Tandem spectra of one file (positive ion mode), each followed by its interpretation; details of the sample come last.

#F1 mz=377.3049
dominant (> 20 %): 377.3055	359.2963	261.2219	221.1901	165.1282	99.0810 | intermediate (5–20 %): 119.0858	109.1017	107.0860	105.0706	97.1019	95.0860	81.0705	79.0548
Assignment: Ion formula C24H41O3+; adduct and structure open. Estimated probability 0.99. Retention 9.9 min.
Fragment ions: m/z 79.0548 C6H7+; m/z 81.0705 C6H9+; m/z 95.0860 C7H11+; m/z 97.1019 C7H13+; m/z 99.0810 C6H11O+; m/z 105.0706 C8H9+; m/z 107.0860 C8H11+; m/z 109.1017 C8H13+; m/z 119.0858 C9H11+; m/z 165.1282 C11H17O+; m/z 221.1901 C15H25O+; m/z 261.2219 C18H29O+; m/z 359.2963 C24H39O2+ (loss of H2O); m/z 377.3055 C24H41O3+ precursor

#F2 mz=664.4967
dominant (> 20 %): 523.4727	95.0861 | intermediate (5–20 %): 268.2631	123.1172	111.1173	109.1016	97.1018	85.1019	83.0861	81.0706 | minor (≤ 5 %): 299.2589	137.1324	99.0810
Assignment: Ion formula C35H71NO8P+; adduct and structure open. Class: Glycerophospholipids. Estimated probability 1.00. Retention 10.3 min.
Fragment ions: m/z 81.0706 C6H9+; m/z 83.0861 C6H11+; m/z 85.1019 C6H13+; m/z 95.0861 C7H11+; m/z 97.1018 C7H13+; m/z 99.0810 C6H11O+; m/z 109.1016 C8H13+; m/z 111.1173 C8H15+; m/z 123.1172 C9H15+; m/z 268.2631 C17H34NO+; m/z 299.2589 C18H35O3+; m/z 523.4727 C33H63O4+

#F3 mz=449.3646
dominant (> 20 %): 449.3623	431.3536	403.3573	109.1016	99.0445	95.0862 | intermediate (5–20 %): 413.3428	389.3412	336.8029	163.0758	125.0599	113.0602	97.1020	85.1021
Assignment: Ion formula C28H49O4+; adduct and structure open. Estimated probability 0.94. Retention 11.0 min.
Fragment ions: m/z 85.1021 C6H13+; m/z 95.0862 C7H11+; m/z 97.1020 C7H13+; m/z 99.0445 C5H7O2+; m/z 109.1016 C8H13+; m/z 113.0602 C6H9O2+; m/z 125.0599 C7H9O2+; m/z 163.0758 C10H11O2+; m/z 389.3412 C26H45O2+ (loss of C2H4O2); m/z 403.3573 C27H47O2+ (loss of CH2O2); m/z 413.3428 C28H45O2+ (loss of 2 H2O); m/z 431.3536 C28H47O3+ (loss of H2O); m/z 449.3623 C28H49O4+ precursor

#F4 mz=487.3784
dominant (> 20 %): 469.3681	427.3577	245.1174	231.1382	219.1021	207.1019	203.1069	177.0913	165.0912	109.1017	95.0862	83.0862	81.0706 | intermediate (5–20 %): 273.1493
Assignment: Ion formula C31H51O4+; adduct and structure open. Class: Prenol lipids. Estimated probability 1.00. Retention 11.1 min.
Fragment ions: m/z 81.0706 C6H9+; m/z 83.0862 C6H11+; m/z 95.0862 C7H11+; m/z 109.1017 C8H13+; m/z 165.0912 C10H13O2+; m/z 177.0913 C11H13O2+; m/z 203.1069 C13H15O2+; m/z 207.1019 C12H15O3+; m/z 219.1021 C13H15O3+; m/z 231.1382 C15H19O2+; m/z 245.1174 C15H17O3+; m/z 273.1493 C17H21O3+; m/z 427.3577 C29H47O2+ (loss of C2H4O2); m/z 469.3681 C31H49O3+ (loss of H2O)

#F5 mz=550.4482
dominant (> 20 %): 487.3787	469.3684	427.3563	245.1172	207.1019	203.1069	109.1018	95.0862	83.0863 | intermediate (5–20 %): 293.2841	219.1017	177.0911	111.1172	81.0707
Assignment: Likely formula C33H56O5 ([M+NH4]+, ion C33H60NO5+). Estimated probability 0.96. Retention 11.1 min.
Fragment ions: m/z 81.0707 C6H9+; m/z 83.0863 C6H11+; m/z 95.0862 C7H11+; m/z 109.1018 C8H13+; m/z 111.1172 C8H15+; m/z 177.0911 C11H13O2+; m/z 203.1069 C13H15O2+; m/z 207.1019 C12H15O3+; m/z 219.1017 C13H15O3+; m/z 245.1172 C15H17O3+; m/z 293.2841 C20H37O+; m/z 469.3684 C31H49O3+ (loss of C2H11NO2); m/z 487.3787 C31H51O4+ (loss of C2H9NO)

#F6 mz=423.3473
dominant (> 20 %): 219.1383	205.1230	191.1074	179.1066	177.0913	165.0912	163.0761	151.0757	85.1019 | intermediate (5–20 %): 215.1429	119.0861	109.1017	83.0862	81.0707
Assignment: Best ion formula, uncertain: C26H47O4+. Estimated probability 0.89. Retention 11.2 min.
Fragment ions: m/z 81.0707 C6H9+; m/z 83.0862 C6H11+; m/z 85.1019 C6H13+; m/z 109.1017 C8H13+; m/z 119.0861 C9H11+; m/z 151.0757 C9H11O2+; m/z 163.0761 C10H11O2+; m/z 165.0912 C10H13O2+; m/z 177.0913 C11H13O2+; m/z 179.1066 C11H15O2+; m/z 191.1074 C12H15O2+; m/z 205.1230 C13H17O2+; m/z 215.1429 C15H19O+; m/z 219.1383 C14H19O2+

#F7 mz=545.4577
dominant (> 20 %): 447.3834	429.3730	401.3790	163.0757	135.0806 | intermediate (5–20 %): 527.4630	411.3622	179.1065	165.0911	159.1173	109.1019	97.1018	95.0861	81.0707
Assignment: The ion is best explained as C35H61O4+. Retention 11.3 min.
Fragment ions: m/z 81.0707 C6H9+; m/z 95.0861 C7H11+; m/z 97.1018 C7H13+; m/z 109.1019 C8H13+; m/z 135.0806 C9H11O+; m/z 159.1173 C12H15+; m/z 163.0757 C10H11O2+; m/z 165.0911 C10H13O2+; m/z 179.1065 C11H15O2+; m/z 401.3790 C28H49O+; m/z 411.3622 C29H47O+; m/z 429.3730 C29H49O2+; m/z 447.3834 C29H51O3+ (loss of C6H10O)

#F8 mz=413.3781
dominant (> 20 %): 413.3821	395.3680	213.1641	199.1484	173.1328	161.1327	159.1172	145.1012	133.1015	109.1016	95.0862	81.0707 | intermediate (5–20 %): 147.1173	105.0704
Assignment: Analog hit: 7alpha-Hydroxycholesterol | CC(C)CCCC(C)C1CCC2C3C(O)C=C4CC(O)CCC4(C)C3CCC12C | [M+H-H2O]+ | delta +28.0313 | +C2H4. 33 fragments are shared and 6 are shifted. Ion formula C29H49O+. Retention 11.3 min.
Fragment ions: m/z 81.0707 C6H9+; m/z 95.0862 C7H11+; m/z 105.0704 C8H9+; m/z 109.1016 C8H13+; m/z 133.1015 C10H13+; m/z 145.1012 C11H13+; m/z 147.1173 C11H15+; m/z 159.1172 C12H15+; m/z 161.1327 C12H17+; m/z 173.1328 C13H17+; m/z 199.1484 C15H19+; m/z 213.1641 C16H21+; m/z 395.3680 C29H47+ (loss of H2O); m/z 413.3821 C29H49O+ precursor

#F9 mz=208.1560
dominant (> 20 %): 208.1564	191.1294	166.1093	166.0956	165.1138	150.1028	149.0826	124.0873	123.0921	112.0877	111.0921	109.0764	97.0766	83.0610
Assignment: Ion formula C10H18N5+; adduct and structure open. Estimated probability 0.92. Retention 11.4 min.
Fragment ions: m/z 83.0610 C4H7N2+; m/z 97.0766 C5H9N2+; m/z 109.0764 C6H9N2+ (loss of C4H9N3); m/z 111.0921 C6H11N2+ (loss of C4H7N3); m/z 112.0877 C5H10N3+ (loss of C5H8N2); m/z 123.0921 C7H11N2+ (loss of C3H7N3); m/z 124.0873 C6H10N3+ (loss of C4H8N2); m/z 149.0826 C7H9N4+ (loss of C3H9N); m/z 150.1028 C8H12N3+ (loss of C2H6N2); m/z 165.1138 C8H13N4+ (loss of C2H5N); m/z 166.1093 C7H12N5+ (loss of C3H6); m/z 191.1294 C10H15N4+ (loss of NH3); m/z 208.1564 C10H18N5+ precursor

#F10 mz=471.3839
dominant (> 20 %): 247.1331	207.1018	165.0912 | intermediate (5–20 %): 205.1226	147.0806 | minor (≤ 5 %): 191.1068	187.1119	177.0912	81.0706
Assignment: Ion formula C31H51O3+; adduct and structure open. Class: Prenol lipids. Estimated probability 1.00. Retention 11.5 min.
Fragment ions: m/z 147.0806 C10H11O+; m/z 165.0912 C10H13O2+; m/z 177.0912 C11H13O2+; m/z 191.1068 C12H15O2+; m/z 205.1226 C13H17O2+; m/z 207.1018 C12H15O3+; m/z 247.1331 C15H19O3+

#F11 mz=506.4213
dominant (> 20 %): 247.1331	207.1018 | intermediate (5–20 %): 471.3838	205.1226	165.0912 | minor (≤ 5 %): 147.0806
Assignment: Ion formula C31H56NO4+; adduct and structure open. Class: Prenol lipids. Estimated probability 1.00. Retention 11.5 min.
Fragment ions: m/z 147.0806 C10H11O+; m/z 165.0912 C10H13O2+; m/z 205.1226 C13H17O2+; m/z 207.1018 C12H15O3+; m/z 247.1331 C15H19O3+; m/z 471.3838 C31H51O3+ (loss of H2O + NH3)

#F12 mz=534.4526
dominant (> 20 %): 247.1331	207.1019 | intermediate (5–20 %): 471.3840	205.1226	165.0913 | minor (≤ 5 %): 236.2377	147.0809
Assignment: Ion formula C33H60NO4+; adduct and structure open. Class: Prenol lipids. Estimated probability 0.99. Retention 11.6 min.
Fragment ions: m/z 165.0913 C10H13O2+; m/z 205.1226 C13H17O2+; m/z 207.1019 C12H15O3+; m/z 247.1331 C15H19O3+; m/z 471.3840 C31H51O3+ (loss of C2H9NO)

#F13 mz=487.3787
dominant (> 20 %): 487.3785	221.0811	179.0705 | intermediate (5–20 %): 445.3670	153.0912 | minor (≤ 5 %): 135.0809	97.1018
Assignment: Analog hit: alpha-TOCHOPHERYL ACETATE | CC(=O)Oc1c(C)c(C)c2c(c1C)CCC(C)(CCCC(C)CCCC(C)CCCC(C)C)O2 | [M+H]+ | delta +13.9793 | +O -H2. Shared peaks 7, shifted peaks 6. So [M+H]+ of C31H50O4. The scaffold is a hypothesis. Retention 11.8 min.
Fragment ions: m/z 97.1018 C7H13+; m/z 135.0809 C9H11O+; m/z 153.0912 C9H13O2+; m/z 179.0705 C10H11O3+; m/z 221.0811 C12H13O4+; m/z 487.3785 C31H51O4+ precursor

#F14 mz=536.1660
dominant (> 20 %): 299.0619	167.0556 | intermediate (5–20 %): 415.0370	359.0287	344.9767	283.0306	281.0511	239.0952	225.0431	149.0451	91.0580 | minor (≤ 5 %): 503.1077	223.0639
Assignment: No annotation. Retention 11.9 min.

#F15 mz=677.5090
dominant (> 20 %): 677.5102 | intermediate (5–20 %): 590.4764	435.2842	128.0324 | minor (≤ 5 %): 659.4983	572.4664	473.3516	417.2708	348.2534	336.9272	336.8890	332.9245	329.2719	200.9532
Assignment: Likely formula C37H70N2O7 ([M+Na]+, ion C37H70N2NaO7+). Estimated probability 0.96. Retention 12.0 min.
Fragment ions: m/z 128.0324 C3H7NNaO3+; m/z 329.2719 C22H35NO+•; m/z 435.2842 C22H40N2NaO5+; m/z 473.3516 C27H48NNaO4+•; m/z 590.4764 C34H65NNaO5+ (loss of C3H5NO2); m/z 659.4983 C37H68N2NaO6+ (loss of H2O); m/z 677.5102 C37H70N2NaO7+ precursor
Chance of each structure for C37H70N2O7 [M+Na]+: CC(C)CCCCCCCCCCCC(=O)OC(CCCCCCCCCCCC(C)C)CC(=O)NCC(=O)NC(CO)C(=O)O (0.50); NAGlySer 15:0/17:0, CCCCCCCCCCCCCCC(=O)OC(CCCCCCCC)CCCCCCCC(=O)NCC(=O)NC(CO)C(=O)O (0.11); CCCC(C)CCCCCCCCCC(CC(=O)NCC(=O)NC(CO)C(=O)O)OC(=O)CCCCCCCCCCCC(C)C (0.04); something else (0.35)

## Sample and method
Species: Mus musculus
MS platform: Q Exactive
Study design: Mice were fed a normal, iron-enriched (0.6% Fe) or iron-depleted diet for about three months. Fecal metabolites were tracked over time to see how dietary iron changes the gut metabolome.
This injection: health: healthy; time: day 75; material: feces; treatment: iron-enriched diet (0.6% Fe); extract: methanol-water (4:1); method: C18 reverse phase, positive ESI, Q Exactive
Dataset: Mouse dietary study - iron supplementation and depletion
Keywords: Dietary study, iron, metals
